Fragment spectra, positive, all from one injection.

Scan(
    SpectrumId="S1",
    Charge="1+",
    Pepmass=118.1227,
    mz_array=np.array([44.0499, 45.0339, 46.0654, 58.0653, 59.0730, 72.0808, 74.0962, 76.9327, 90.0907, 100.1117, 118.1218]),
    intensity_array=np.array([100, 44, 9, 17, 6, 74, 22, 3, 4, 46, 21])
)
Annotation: N,N-Diethylethanolamine, C6H15NO, [M+H]+, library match (level 2). SMILES CCN(CC)CCO. Compound class: Organic nitrogen compounds / Organonitrogen compounds. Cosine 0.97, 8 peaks.
Peaks:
  m/z 44.0499 C2H6N+ (loss of C4H10O)
  m/z 45.0339 C2H5O+ (loss of C4H11N)
  m/z 46.0654 C2H8N+ (loss of C4H8O)
  m/z 58.0653 C3H8N+ (loss of C3H8O)
  m/z 72.0808 C4H10N+ (loss of C2H6O)
  m/z 74.0962 C4H12N+ (loss of C2H4O)
  m/z 100.1117 C6H14N+ (loss of H2O)
  m/z 118.1218 C6H16NO+ precursor

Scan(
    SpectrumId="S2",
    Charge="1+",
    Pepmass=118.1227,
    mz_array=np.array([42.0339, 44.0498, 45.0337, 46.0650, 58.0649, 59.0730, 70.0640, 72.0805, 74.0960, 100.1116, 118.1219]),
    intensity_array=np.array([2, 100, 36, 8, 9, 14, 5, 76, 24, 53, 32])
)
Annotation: [M+H]+ of N,N-Diethylethanolamine (C6H15NO); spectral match. CCN(CC)CCO. Compound class: Organic nitrogen compounds > Organonitrogen compounds. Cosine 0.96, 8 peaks.
Peaks:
  m/z 44.0498 C2H6N+ (loss of C4H10O)
  m/z 45.0337 C2H5O+ (loss of C4H11N)
  m/z 46.0650 C2H8N+ (loss of C4H8O)
  m/z 58.0649 C3H8N+ (loss of C3H8O)
  m/z 70.0640 C4H8N+ (loss of C2H8O)
  m/z 72.0805 C4H10N+ (loss of C2H6O)
  m/z 74.0960 C4H12N+ (loss of C2H4O)
  m/z 100.1116 C6H14N+ (loss of H2O)
  m/z 118.1219 C6H16NO+ precursor

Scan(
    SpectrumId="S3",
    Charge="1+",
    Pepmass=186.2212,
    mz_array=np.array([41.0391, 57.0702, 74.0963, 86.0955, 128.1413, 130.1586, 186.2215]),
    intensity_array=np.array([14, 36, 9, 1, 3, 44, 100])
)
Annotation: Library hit: Tributylamine; C12H27N; [M+H]+; CCCCN(CCCC)CCCC. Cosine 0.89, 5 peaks.
Peaks:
  m/z 57.0702 C4H9+ (piece *CCCC)
  m/z 74.0963 C4H12N+ (loss of C8H16)
  m/z 86.0955 C5H12N+ (loss of C7H16)
  m/z 130.1586 C8H20N+ (piece *N(CCCC)CCCC)
  m/z 186.2215 C12H28N+ precursor

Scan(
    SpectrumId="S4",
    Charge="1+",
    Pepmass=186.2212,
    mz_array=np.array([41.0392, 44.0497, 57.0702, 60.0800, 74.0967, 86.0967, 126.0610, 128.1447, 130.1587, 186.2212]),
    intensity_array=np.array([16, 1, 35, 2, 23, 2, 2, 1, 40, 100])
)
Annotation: [M+H]+ of Tributylamine (C12H27N); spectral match. CCCCN(CCCC)CCCC. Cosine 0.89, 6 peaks.
Peaks:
  m/z 57.0702 C4H9+ (piece *CCCC)
  m/z 74.0967 C4H12N+ (loss of C8H16)
  m/z 86.0967 C5H12N+ (loss of C7H16)
  m/z 130.1587 C8H20N+ (piece *N(CCCC)CCCC)
  m/z 186.2212 C12H28N+ precursor

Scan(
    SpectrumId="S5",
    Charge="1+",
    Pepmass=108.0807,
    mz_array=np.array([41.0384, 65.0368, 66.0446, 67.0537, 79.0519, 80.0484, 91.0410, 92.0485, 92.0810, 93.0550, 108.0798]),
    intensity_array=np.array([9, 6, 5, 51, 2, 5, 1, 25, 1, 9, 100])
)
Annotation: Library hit: 2,6-Dimethylpyridine; C7H9N; [M+H]+; Cc1cccc(C)n1. The isomer 3,5-Dimethylpyridine (Cc1cncc(C)c1) fits about as well. (Organoheterocyclic compounds > Pyridines and derivatives). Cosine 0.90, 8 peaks.
Peaks:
  m/z 41.0384 C3H5+ (loss of C4H5N)
  m/z 67.0537 C5H7+ (loss of C2H3N)
  m/z 80.0484 C5H6N+ (loss of C2H4)
  m/z 92.0485 C6H6N+ (loss of CH4)
  m/z 108.0798 C7H10N+ precursor

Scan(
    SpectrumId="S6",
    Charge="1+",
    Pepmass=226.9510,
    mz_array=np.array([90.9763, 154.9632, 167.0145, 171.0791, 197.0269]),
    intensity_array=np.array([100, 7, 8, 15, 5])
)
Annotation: No confident match or formula.

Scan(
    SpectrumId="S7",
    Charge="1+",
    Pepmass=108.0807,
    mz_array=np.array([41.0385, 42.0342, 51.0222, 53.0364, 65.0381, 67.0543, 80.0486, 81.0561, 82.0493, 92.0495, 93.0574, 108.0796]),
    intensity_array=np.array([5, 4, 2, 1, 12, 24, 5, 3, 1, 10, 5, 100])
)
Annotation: C7H9N, seen as [M+H]+. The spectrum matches 2,6-Dimethylpyridine, Cc1cccc(C)n1 (MSI level 2). Belongs to Organoheterocyclic compounds / Pyridines and derivatives. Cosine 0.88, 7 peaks.
Peaks:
  m/z 41.0385 C3H5+ (loss of C4H5N)
  m/z 42.0342 C2H4N+ (loss of C5H6)
  m/z 65.0381 C5H5+ (loss of C2H5N)
  m/z 67.0543 C5H7+ (loss of C2H3N)
  m/z 80.0486 C5H6N+ (loss of C2H4)
  m/z 92.0495 C6H6N+ (loss of CH4)
  m/z 93.0574 C6H7N+•
  m/z 108.0796 C7H10N+ precursor

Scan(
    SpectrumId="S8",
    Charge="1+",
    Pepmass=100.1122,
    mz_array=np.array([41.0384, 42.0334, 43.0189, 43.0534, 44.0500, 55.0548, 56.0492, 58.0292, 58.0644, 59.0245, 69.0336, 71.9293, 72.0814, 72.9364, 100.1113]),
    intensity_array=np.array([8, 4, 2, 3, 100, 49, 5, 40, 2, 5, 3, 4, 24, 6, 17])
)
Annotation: C6H14N+; most likely C6H13N as [M+H]+. No structure assigned.
Possible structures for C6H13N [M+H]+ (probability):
  CC1CCCCN1 0.13
  Cyclohexylamine, NC1CCCCC1 0.06
  2,5-dimethylpyrrolidine, CC1CCC(C)N1 0.03
  other 0.78
Peaks:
  m/z 41.0384 C3H5+ (loss of C3H9N)
  m/z 42.0334 C2H4N+ (loss of C4H10)
  m/z 44.0500 C2H6N+ (loss of C4H8)
  m/z 55.0548 C4H7+ (loss of C2H7N)
  m/z 56.0492 C3H6N+ (loss of C3H8)
  m/z 72.0814 C4H10N+ (loss of C2H4)
  m/z 100.1113 C6H14N+ precursor

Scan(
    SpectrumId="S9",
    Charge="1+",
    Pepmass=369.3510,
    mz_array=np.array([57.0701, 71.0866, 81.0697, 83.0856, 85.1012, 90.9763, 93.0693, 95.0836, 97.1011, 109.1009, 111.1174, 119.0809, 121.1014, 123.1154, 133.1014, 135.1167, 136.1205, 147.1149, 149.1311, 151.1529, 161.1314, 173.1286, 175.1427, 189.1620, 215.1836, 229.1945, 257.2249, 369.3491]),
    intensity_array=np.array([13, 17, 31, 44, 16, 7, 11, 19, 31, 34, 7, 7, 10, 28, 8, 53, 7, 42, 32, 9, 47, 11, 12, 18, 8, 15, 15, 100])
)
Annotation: The ion is C27H45+. Class: Steroids and steroid derivatives.
Peaks:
  m/z 57.0701 C4H9+
  m/z 81.0697 C6H9+
  m/z 83.0856 C6H11+
  m/z 85.1012 C6H13+
  m/z 93.0693 C7H9+
  m/z 97.1011 C7H13+
  m/z 109.1009 C8H13+
  m/z 111.1174 C8H15+
  m/z 121.1014 C9H13+
  m/z 133.1014 C10H13+
  m/z 135.1167 C10H15+
  m/z 149.1311 C11H17+
  m/z 161.1314 C12H17+
  m/z 229.1945 C17H25+ (loss of C10H20)
  m/z 257.2249 C19H29+ (loss of C8H16)
  m/z 369.3491 C27H45+ precursor

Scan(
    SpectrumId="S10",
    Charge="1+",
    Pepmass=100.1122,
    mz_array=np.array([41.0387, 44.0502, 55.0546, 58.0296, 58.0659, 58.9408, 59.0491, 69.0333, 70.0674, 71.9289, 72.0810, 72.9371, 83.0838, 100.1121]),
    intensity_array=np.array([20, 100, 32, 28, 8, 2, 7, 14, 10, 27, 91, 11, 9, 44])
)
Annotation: C6H14N+; most likely C6H13N as [M+H]+. No structure assigned.
Possible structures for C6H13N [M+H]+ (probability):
  CC1CCCCN1 0.13
  Cyclohexylamine, NC1CCCCC1 0.06
  2,5-dimethylpyrrolidine, CC1CCC(C)N1 0.03
  other 0.78
Peaks:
  m/z 41.0387 C3H5+ (loss of C3H9N)
  m/z 44.0502 C2H6N+ (loss of C4H8)
  m/z 55.0546 C4H7+ (loss of C2H7N)
  m/z 58.0659 C3H8N+ (loss of C3H6)
  m/z 72.0810 C4H10N+ (loss of C2H4)
  m/z 100.1121 C6H14N+ precursor

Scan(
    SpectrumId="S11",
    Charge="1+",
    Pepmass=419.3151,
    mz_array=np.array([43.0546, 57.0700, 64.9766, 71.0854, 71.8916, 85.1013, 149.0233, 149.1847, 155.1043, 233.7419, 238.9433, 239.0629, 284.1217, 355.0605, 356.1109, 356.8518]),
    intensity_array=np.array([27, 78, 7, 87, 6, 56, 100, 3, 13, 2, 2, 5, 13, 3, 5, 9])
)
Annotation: Neutral formula C26H42O4 ([M+H]+); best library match Bis(3,5,5-trimethylhexyl) phthalate, SMILES CC(CCOC(=O)c1ccccc1C(=O)OCCC(C)CC(C)(C)C)CC(C)(C)C. Regioisomers cannot be ruled out by MS2. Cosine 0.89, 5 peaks.
Peaks:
  m/z 43.0546 C3H7+
  m/z 57.0700 C4H9+
  m/z 71.0854 C5H11+
  m/z 85.1013 C6H13+
  m/z 149.0233 C8H5O3+

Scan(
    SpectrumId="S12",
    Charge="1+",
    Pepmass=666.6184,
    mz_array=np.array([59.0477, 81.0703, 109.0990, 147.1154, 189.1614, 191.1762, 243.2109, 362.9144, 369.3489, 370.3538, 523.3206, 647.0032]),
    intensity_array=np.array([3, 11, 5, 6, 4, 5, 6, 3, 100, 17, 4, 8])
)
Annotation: Fragments are those of a cholesteryl ester. Mass fits CE 18:2, C45H76O2, as [M+NH4]+.
Peaks:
  m/z 81.0703 C6H9+
  m/z 147.1154 C11H15+
  m/z 243.2109 C18H27+
  m/z 369.3489 C27H45+

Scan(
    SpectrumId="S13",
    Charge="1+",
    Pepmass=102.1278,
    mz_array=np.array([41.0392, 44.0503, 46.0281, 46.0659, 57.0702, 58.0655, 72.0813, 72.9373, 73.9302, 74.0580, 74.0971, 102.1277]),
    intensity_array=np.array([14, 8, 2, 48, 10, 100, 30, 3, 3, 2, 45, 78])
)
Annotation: The ion is C6H16N+. Class: Organonitrogen compounds.
Peaks:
  m/z 41.0392 C3H5+ (loss of C3H11N)
  m/z 44.0503 C2H6N+ (loss of C4H10)
  m/z 46.0659 C2H8N+ (loss of C4H8)
  m/z 57.0702 C4H9+ (loss of C2H7N)
  m/z 58.0655 C3H8N+ (loss of C3H8)
  m/z 72.0813 C4H10N+ (loss of C2H6)
  m/z 74.0971 C4H12N+ (loss of C2H4)
  m/z 102.1277 C6H16N+ precursor

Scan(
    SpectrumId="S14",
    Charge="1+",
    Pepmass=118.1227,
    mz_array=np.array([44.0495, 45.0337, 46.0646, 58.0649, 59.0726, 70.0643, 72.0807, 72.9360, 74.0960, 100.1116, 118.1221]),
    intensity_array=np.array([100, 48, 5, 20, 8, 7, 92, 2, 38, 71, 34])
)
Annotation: Level 2: N,N-Diethylethanolamine | C6H15NO | [M+H]+ | CCN(CC)CCO. Belongs to Organonitrogen compounds. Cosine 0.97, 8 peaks.
Peaks:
  m/z 44.0495 C2H6N+ (loss of C4H10O)
  m/z 45.0337 C2H5O+ (loss of C4H11N)
  m/z 46.0646 C2H8N+ (loss of C4H8O)
  m/z 58.0649 C3H8N+ (loss of C3H8O)
  m/z 70.0643 C4H8N+ (loss of C2H8O)
  m/z 72.0807 C4H10N+ (loss of C2H6O)
  m/z 74.0960 C4H12N+ (loss of C2H4O)
  m/z 100.1116 C6H14N+ (loss of H2O)
  m/z 118.1221 C6H16NO+ precursor

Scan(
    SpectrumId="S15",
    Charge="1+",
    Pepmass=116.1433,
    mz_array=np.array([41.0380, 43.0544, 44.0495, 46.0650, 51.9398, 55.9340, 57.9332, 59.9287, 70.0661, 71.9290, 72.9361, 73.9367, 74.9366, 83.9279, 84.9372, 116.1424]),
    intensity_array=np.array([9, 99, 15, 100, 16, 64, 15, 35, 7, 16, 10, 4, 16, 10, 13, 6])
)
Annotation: C7H18N+; most likely C7H17N as [M+H]+. No structure assigned. Class: Organonitrogen compounds.
Possible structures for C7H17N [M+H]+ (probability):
  N,N-dimethylpentan-1-amine, CCCCCN(C)C 0.10
  other 0.90
Peaks:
  m/z 41.0380 C3H5+ (loss of C4H13N)
  m/z 43.0544 C3H7+ (loss of C4H11N)
  m/z 44.0495 C2H6N+ (loss of C5H12)
  m/z 46.0650 C2H8N+ (loss of C5H10)
  m/z 116.1424 C7H18N+ precursor

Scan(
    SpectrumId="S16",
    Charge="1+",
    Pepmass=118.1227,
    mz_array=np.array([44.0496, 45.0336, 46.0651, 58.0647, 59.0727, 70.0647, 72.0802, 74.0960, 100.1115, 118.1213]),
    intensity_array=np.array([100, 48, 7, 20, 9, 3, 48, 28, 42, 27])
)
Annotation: Putatively N,N-Diethylethanolamine (C6H15NO, [M+H]+): CCN(CC)CCO. (Organonitrogen compounds). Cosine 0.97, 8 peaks.
Peaks:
  m/z 44.0496 C2H6N+ (loss of C4H10O)
  m/z 45.0336 C2H5O+ (loss of C4H11N)
  m/z 46.0651 C2H8N+ (loss of C4H8O)
  m/z 58.0647 C3H8N+ (loss of C3H8O)
  m/z 70.0647 C4H8N+ (loss of C2H8O)
  m/z 72.0802 C4H10N+ (loss of C2H6O)
  m/z 74.0960 C4H12N+ (loss of C2H4O)
  m/z 100.1115 C6H14N+ (loss of H2O)
  m/z 118.1213 C6H16NO+ precursor

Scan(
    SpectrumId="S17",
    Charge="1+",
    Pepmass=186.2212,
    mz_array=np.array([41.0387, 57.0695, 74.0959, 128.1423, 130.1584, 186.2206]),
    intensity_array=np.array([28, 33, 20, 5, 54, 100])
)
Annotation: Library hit: Tributylamine; C12H27N; [M+H]+; CCCCN(CCCC)CCCC. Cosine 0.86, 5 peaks.
Peaks:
  m/z 57.0695 C4H9+ (piece *CCCC)
  m/z 74.0959 C4H12N+ (loss of C8H16)
  m/z 128.1423 C8H18N+ (piece *N(CCCC)CCCC)
  m/z 130.1584 C8H20N+ (piece *N(CCCC)CCCC)
  m/z 186.2206 C12H28N+ precursor

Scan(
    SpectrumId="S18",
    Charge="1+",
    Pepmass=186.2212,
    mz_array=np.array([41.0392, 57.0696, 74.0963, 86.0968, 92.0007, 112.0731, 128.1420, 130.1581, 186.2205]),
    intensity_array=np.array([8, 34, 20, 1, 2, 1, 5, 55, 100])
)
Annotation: Level 2: Tributylamine | C12H27N | [M+H]+ | CCCCN(CCCC)CCCC. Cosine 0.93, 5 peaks.
Peaks:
  m/z 57.0696 C4H9+ (piece *CCCC)
  m/z 74.0963 C4H12N+ (loss of C8H16)
  m/z 86.0968 C5H12N+ (loss of C7H16)
  m/z 128.1420 C8H18N+ (piece *N(CCCC)CCCC)
  m/z 130.1581 C8H20N+ (piece *N(CCCC)CCCC)
  m/z 186.2205 C12H28N+ precursor

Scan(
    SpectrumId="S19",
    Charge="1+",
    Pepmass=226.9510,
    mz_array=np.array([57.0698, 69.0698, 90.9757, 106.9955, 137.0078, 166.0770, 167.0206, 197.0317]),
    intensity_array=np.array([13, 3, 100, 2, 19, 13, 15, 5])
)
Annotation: Unassigned.

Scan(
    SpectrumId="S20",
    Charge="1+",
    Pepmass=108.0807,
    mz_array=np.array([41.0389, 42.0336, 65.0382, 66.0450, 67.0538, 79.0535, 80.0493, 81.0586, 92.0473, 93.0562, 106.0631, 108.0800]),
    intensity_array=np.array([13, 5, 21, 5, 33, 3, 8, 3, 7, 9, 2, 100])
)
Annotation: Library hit: 2,6-Dimethylpyridine; C7H9N; [M+H]+; Cc1cccc(C)n1. (Organoheterocyclic compounds / Pyridines and derivatives). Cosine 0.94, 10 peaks.
Peaks:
  m/z 41.0389 C3H5+ (loss of C4H5N)
  m/z 42.0336 C2H4N+ (loss of C5H6)
  m/z 65.0382 C5H5+ (loss of C2H5N)
  m/z 67.0538 C5H7+ (loss of C2H3N)
  m/z 79.0535 C6H7+ (loss of CH3N)
  m/z 80.0493 C5H6N+ (loss of C2H4)
  m/z 93.0562 C6H7N+•
  m/z 108.0800 C7H10N+ precursor

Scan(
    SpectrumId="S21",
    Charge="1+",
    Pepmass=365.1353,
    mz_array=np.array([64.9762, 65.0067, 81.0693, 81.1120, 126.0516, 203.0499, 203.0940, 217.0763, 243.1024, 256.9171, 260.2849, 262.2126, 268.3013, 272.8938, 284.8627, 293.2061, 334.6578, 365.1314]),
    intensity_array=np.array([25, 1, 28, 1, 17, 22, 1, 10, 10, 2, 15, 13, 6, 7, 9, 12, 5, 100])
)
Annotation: Not annotated.

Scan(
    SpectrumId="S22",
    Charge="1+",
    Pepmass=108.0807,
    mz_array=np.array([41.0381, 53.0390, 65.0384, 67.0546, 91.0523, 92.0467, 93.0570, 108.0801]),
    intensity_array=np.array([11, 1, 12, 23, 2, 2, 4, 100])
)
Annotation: [M+H]+ of C7H9N. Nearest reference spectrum 2,6-Dimethylpyridine, Cc1cccc(C)n1; the fit is partial, so an isomer is as likely. Belongs to Organoheterocyclic compounds > Pyridines and derivatives. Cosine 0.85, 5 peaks.
Peaks:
  m/z 41.0381 C3H5+ (loss of C4H5N)
  m/z 65.0384 C5H5+ (loss of C2H5N)
  m/z 67.0546 C5H7+ (loss of C2H3N)
  m/z 93.0570 C6H7N+•
  m/z 108.0801 C7H10N+ precursor

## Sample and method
Source: Homo sapiens
MS platform: 6545 Q-TOF LC/MS
Title: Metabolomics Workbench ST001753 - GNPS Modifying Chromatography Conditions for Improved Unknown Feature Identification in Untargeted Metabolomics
